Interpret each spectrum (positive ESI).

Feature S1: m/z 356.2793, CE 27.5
large [> 20 %]: [72.081 [C4H10N+] / 356.279 [C20H38NO4+ (precursor)]]
C20H38NO4+; most likely C20H37NO4 as [M+H]+. No structure assigned. Likely class: Fatty Acyls.
Structure candidates for C20H37NO4 [M+H]+, most likely first: CN1C(C)(C)CC(OC(=O)CCCCCCCCC(=O)O)CC1(C)C: 0.48; CN1CCC(OC(=O)CCCCCCCCC(=O)O)C(C)(C)C1(C)C: 0.10; CN1CC(C)(C)C(OC(=O)CCCCCCCCC(=O)O)CC1(C)C: 0.04; none of these: 0.38

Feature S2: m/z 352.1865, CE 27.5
small [≤ 5 %]: [162.091 [C10H12NO+] / 60.045 [C2H6NO+] / 235.107]
medium [5–20 %]: [86.097 [C5H12N+] / 91.055 [C7H7+] / 119.049 [C8H7O+] / 221.092 [C11H13N2O3+] / 72.081 [C4H10N+] / 164.071 [C9H10NO2+] / 132.102 [C6H14NO2+] / 87.056 [C3H7N2O+] / 144.081 [C10H10N+]]
large [> 20 %]: [136.076 [C8H10NO+] / 193.097 [C10H13N2O2+] / 120.081 [C8H10N+] / 207.113 [C11H15N2O2+] / 136.062 / 220.119 [C9H18NO5+]]
C17H26N3O5+; most likely C17H25N3O5 as [M+H]+. No structure assigned.

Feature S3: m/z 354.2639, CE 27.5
small [≤ 5 %]: [318.242 [C20H32NO2+ loss of 2 H2O] / 122.097 [C8H12N+]]
medium [5–20 %]: [102.092 [C5H12NO+] / 111.044 [C6H7O2+] / 72.082 [C4H10N+]]
large [> 20 %]: [95.050 [C6H7O+] / 354.264 [C20H36NO4+ (precursor)] / 336.253 [C20H34NO3+ loss of H2O]]
Ion formula C20H36NO4+; adduct and structure open.

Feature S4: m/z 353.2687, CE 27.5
large [> 20 %]: [335.258 [C21H35O3+ loss of H2O] / 317.247 [C21H33O2+ loss of 2 H2O] / 81.071 [C6H9+] / 165.128 [C11H17O+] / 95.086 [C7H11+] / 67.055 [C5H7+] / 109.065 [C7H9O+] / 69.071 [C5H9+] / 93.070 [C7H9+] / 71.086 [C5H11+] / 289.253 [C20H33O+ loss of CH2O2 + H2O] / 55.055 [C4H7+] / 99.081 [C6H11O+] / 107.086 [C8H11+] / 105.070 [C8H9+] / 79.055 [C6H7+] / 91.055 [C7H7+] / 109.102 [C8H13+]]
C21H37O4+; most likely C21H36O4 as [M+H]+. No structure assigned.

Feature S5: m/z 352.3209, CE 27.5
small [≤ 5 %]: [55.055 [C4H7+] / 84.081 [C5H10N+] / 109.102 [C8H13+] / 335.314 / 58.066 [C3H8N+] / 69.071 [C5H9+] / 93.070 [C7H9+] / 70.066 [C4H8N+] / 57.034 [C3H5O+]]
medium [5–20 %]: [67.055 [C5H7+] / 98.097 [C6H12N+] / 79.055 [C6H7+] / 85.089]
large [> 20 %]: [352.321 [C22H42NO2+ (precursor)] / 334.310 [C22H40NO+ loss of H2O] / 95.086 [C7H11+] / 81.071 [C6H9+] / 72.082 [C4H10N+]]
Ion formula C22H42NO2+; adduct and structure open.

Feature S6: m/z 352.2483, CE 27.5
large [> 20 %]: [72.082 [C4H10N+] / 352.248 [C20H34NO4+ (precursor)]]
Ion formula C20H34NO4+; adduct and structure open.

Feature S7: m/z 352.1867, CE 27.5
medium [5–20 %]: [136.062 / 86.097 [C5H12N+] / 119.049 [C8H7O+] / 164.071 [C9H10NO2+] / 72.082 [C4H10N+] / 144.081 [C10H10N+] / 91.055 [C7H7+] / 221.092 [C11H13N2O3+] / 132.102 [C6H14NO2+] / 235.107 [C12H15N2O3+] / 162.092 [C10H12NO+] / 182.081 [C9H12NO3+] / 60.045 [C2H6NO+]]
large [> 20 %]: [136.076 [C8H10NO+] / 193.097 [C10H13N2O2+] / 120.081 [C8H10N+] / 207.113 [C11H15N2O2+] / 220.120]
C17H26N3O5+; most likely C17H25N3O5 as [M+H]+. No structure assigned.

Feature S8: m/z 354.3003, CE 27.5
small [≤ 5 %]: [107.086 [C8H11+] / 70.066 [C4H8N+] / 84.082 [C5H10N+]]
medium [5–20 %]: [67.055 [C5H7+] / 81.071 [C6H9+] / 79.055 [C6H7+] / 72.082 [C4H10N+] / 93.070 [C7H9+] / 95.086 [C7H11+] / 91.055 [C7H7+] / 318.279 [C21H36NO+ loss of 2 H2O] / 56.050 [C3H6N+]]
large [> 20 %]: [354.300 [C21H40NO3+ (precursor)] / 58.066 [C3H8N+] / 336.289 [C21H38NO2+ loss of H2O]]
C21H40NO3+; most likely C21H39NO3 as [M+H]+. No structure assigned.

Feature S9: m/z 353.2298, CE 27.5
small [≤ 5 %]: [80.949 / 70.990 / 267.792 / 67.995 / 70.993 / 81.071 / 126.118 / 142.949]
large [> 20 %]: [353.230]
Unknown.

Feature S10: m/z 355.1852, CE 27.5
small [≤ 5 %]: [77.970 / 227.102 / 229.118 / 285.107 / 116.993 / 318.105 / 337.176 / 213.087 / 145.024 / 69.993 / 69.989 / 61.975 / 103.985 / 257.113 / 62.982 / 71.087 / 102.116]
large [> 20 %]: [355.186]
Unknown.

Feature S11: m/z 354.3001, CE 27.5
small [≤ 5 %]: [58.066 [C3H8N+] / 67.055 [C5H7+] / 264.233 [C17H30NO+ loss of C4H10O2] / 81.071 [C6H9+] / 72.082 [C4H10N+] / 55.055 [C4H7+] / 70.066 [C4H8N+] / 123.081 [C8H11O+] / 71.050 [C4H7O+] / 95.086 [C7H11+] / 79.055 [C6H7+] / 93.070 [C7H9+] / 210.149 [C12H20NO2+] / 57.034 [C3H5O+]]
medium [5–20 %]: [84.081 [C5H10N+] / 318.279 [C21H36NO+ loss of 2 H2O]]
large [> 20 %]: [354.300 [C21H40NO3+ (precursor)] / 336.290 [C21H38NO2+ loss of H2O]]
Ion formula C21H40NO3+; adduct and structure open.

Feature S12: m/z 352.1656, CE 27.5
small [≤ 5 %]: [117.058]
medium [5–20 %]: [146.060 [C9H8NO+] / 142.065 [C10H8N+] / 115.054 [C9H7+] / 160.076 [C10H10NO+]]
large [> 20 %]: [159.092 [C10H11N2+ tryptophan immonium] / 132.081 [C9H10N+] / 144.081 [C10H10N+] / 335.139 [C20H19N2O3+ loss of NH3] / 130.065 [C9H8N+ indolylmethyl (quinolinium)] / 170.060 [C11H8NO+] / 120.081 [C8H10N+ phenylalanine immonium]]
[M+H]+, C20H21N3O3, NC(Cc1c[nH]c2ccccc12)C(=O)NC(Cc1ccccc1)C(=O)O, Trp-Phe [level 2] No standard was run, so an isomer is possible. Compound class: Organic acids and derivatives / Carboxylic acids and derivatives.
